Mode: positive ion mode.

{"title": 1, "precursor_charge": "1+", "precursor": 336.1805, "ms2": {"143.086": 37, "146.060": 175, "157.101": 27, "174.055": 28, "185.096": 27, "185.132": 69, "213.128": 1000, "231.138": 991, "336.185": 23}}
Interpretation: The ion is C18H26NO5+. Retention 196 s.

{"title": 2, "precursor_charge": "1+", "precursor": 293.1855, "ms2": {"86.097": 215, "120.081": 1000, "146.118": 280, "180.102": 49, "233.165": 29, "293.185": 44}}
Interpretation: Fragment formulas: 180.102 C10H14NO2+, 146.118 C7H16NO2+, 120.081 C8H10N+, 86.097 C5H12N+. Ion C16H25N2O3+, likely [M+H]+ of C16H24N2O3; structure open. Class: Carboxylic acids and derivatives. Retention 169 s.
Possible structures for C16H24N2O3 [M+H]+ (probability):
  COC(=O)C(CC(C)C)NC(=O)C(N)Cc1ccccc1 (46%)
  COC(=O)C(Cc1ccccc1)NC(=O)C(N)CC(C)C (7%)
  CCC(C)C(NC(=O)C(N)Cc1ccccc1)C(=O)OC (in silico) (3%)
  other (44%)

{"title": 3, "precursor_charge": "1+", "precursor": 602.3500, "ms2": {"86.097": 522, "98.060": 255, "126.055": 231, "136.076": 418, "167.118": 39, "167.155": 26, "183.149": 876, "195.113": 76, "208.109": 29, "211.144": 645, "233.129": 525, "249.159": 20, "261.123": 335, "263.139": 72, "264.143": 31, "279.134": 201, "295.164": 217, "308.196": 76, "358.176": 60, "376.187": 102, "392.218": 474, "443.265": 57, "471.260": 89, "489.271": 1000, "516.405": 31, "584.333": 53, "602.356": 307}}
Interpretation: Ion C31H48N5O7+, likely [M+H]+ of C31H47N5O7; structure open. Class: Polypeptides. Retention 164 s.

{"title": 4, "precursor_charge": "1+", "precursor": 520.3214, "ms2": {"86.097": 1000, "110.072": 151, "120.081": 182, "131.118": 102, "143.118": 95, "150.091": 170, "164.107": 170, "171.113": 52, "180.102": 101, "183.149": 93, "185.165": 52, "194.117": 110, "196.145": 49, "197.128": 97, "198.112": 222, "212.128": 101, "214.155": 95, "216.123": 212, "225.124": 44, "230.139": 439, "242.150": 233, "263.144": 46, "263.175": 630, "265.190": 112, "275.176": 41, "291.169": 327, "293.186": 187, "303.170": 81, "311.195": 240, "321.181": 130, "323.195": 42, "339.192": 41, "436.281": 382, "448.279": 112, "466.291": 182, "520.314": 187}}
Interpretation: The ion is C24H46N3O9+. This ion alone may not settle the call. Retention 171 s.

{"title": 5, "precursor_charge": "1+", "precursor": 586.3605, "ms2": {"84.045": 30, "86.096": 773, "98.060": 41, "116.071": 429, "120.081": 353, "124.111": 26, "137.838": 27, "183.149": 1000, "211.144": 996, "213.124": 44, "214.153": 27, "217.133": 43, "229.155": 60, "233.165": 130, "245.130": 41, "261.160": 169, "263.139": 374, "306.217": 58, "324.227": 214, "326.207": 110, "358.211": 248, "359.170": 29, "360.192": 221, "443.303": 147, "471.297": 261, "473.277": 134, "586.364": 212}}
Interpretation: Ion C31H48N5O6+, likely [M+H]+ of C31H47N5O6; structure open. Retention 185 s.

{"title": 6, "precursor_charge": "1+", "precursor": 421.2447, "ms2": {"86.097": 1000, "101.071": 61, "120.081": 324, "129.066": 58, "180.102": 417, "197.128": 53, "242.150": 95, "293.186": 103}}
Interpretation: Fragments: 293.186 C16H25N2O3+, 180.102 C10H14NO2+, 120.081 C8H10N+, 86.097 C5H12N+. Ion C21H33N4O5+, likely [M+H]+ of C21H32N4O5; structure open. Retention 177 s.

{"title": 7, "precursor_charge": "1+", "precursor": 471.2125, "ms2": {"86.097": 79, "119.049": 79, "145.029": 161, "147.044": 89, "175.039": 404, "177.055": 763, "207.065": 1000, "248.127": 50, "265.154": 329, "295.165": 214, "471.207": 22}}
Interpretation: Ion C25H31N2O7+, likely [M+H]+ of C25H30N2O7; structure open. Retention 192 s.
Possible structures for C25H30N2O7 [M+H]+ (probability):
  COc1cc(C=CC(=O)NCCCCNC(=O)C=Cc2cc(OC)c(O)c(OC)c2)ccc1O (in silico) (16%)
  COc1cc(C=CC(=O)N(CCCCN)C(=O)C=Cc2cc(OC)c(O)c(OC)c2)ccc1O (in silico) (3%)
  other (81%)

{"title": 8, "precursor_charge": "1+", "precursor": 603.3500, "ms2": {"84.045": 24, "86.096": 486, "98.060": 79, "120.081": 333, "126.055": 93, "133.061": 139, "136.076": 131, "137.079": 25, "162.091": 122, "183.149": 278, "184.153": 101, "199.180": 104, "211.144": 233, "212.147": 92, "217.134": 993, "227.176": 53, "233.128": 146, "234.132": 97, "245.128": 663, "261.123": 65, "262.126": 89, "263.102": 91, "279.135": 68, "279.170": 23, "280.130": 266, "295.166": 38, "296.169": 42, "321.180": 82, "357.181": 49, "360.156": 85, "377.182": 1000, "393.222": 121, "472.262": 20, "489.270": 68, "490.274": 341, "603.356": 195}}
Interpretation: Ion C30H47N6O7+, likely [M+H]+ of C30H46N6O7; structure open. Retention 164 s.

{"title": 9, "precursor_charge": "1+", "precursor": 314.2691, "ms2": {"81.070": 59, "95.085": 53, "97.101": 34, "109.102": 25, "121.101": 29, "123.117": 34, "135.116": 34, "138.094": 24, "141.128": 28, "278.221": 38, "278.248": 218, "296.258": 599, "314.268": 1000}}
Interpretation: The ion is C18H36NO3+. Retention 239 s.

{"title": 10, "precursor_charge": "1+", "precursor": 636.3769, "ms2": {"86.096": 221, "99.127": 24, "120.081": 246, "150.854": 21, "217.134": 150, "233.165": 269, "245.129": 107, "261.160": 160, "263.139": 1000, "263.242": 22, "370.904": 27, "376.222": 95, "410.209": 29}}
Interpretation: Ion C35H50N5O6+, likely [M+H]+ of C35H49N5O6; structure open. Class: Polypeptides. Retention 217 s.

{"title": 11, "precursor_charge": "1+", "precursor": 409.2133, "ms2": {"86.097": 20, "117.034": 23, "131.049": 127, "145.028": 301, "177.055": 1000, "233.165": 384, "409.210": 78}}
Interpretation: Ion C24H29N2O4+, likely [M+H]+ of C24H28N2O4; structure open. Class: Cinnamic acids and derivatives. Retention 233 s.
Possible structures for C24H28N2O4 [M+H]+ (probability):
  COc1cc(C=CC(=O)NCCCCCNC(=O)C=Cc2ccccc2)ccc1O (in silico) (17%)
  COc1cc(C=CC(=O)N(CCCCCN)C(=O)C=Cc2ccccc2)ccc1O (in silico) (4%)
  other (79%)

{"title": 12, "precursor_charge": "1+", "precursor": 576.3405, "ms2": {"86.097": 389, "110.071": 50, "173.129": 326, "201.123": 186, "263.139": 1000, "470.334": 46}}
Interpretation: Fragments: 263.139 C14H19N2O3+, 201.123 C9H17N2O3+, 173.129 C8H17N2O2+, 86.097 C5H12N+. Ion C29H46N5O7+, likely [M+H]+ of C29H45N5O7; structure open. Retention 195 s.

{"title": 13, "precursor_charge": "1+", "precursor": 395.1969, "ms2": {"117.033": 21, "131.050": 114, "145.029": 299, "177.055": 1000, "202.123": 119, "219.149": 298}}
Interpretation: Ion C23H27N2O4+, likely [M+H]+ of C23H26N2O4; structure open. Class: Cinnamic acids and derivatives. Retention 224 s.
Possible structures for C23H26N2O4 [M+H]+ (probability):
  COc1cc(C=CC(=O)N(CCCCN)C(=O)C=Cc2ccccc2)ccc1O (in silico) (9%)
  COc1cc(C=CC(O)=NCCCCNC(=O)C=Cc2ccccc2)ccc1O (in silico) (5%)
  other (86%)

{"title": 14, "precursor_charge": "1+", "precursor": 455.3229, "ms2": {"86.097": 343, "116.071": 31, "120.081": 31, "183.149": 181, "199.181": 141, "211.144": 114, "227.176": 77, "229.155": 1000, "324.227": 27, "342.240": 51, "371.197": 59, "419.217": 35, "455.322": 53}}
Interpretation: Ion C23H43N4O5+, likely [M+H]+ of C23H42N4O5; structure open. Class: Polypeptides. Retention 169 s.

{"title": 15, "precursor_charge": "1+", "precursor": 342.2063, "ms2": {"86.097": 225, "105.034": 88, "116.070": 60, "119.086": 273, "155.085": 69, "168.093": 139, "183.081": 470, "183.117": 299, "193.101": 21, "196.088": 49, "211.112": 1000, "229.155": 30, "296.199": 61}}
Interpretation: Ion formula probably C21H28NO3+. Retention 189 s.

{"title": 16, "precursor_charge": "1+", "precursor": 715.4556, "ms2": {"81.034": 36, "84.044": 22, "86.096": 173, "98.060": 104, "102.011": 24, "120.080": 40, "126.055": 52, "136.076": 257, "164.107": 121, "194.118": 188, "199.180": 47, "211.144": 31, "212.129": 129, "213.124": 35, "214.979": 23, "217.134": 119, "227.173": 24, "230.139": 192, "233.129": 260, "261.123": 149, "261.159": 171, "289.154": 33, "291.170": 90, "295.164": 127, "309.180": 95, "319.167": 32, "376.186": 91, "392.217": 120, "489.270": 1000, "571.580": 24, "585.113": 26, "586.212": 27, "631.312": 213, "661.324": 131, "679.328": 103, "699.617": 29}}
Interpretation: No confident match or formula. Retention 186 s.

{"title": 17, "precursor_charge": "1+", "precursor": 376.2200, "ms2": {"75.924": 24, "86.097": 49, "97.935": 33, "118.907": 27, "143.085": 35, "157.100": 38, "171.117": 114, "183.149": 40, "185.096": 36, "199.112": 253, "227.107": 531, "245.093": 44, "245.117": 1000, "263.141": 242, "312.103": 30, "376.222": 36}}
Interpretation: Unknown. Retention 213 s.

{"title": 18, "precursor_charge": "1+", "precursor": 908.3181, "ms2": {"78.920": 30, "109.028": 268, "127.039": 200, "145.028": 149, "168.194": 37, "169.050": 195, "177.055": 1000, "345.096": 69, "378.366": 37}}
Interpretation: Assigned ions: 177.055 C10H9O3+, 109.028 C6H5O2+. Ion C42H54NO21+, likely [M+NH4]+ of C42H50O21; structure open. Retention 249 s.

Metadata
Source: Zea mays, Bacillus subtilis
Mass spectrometer: Q-Exactive
Preparation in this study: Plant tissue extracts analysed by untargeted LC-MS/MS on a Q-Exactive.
Material: seed
Time: time point T2
Title: Corn Time Laps II
Tags: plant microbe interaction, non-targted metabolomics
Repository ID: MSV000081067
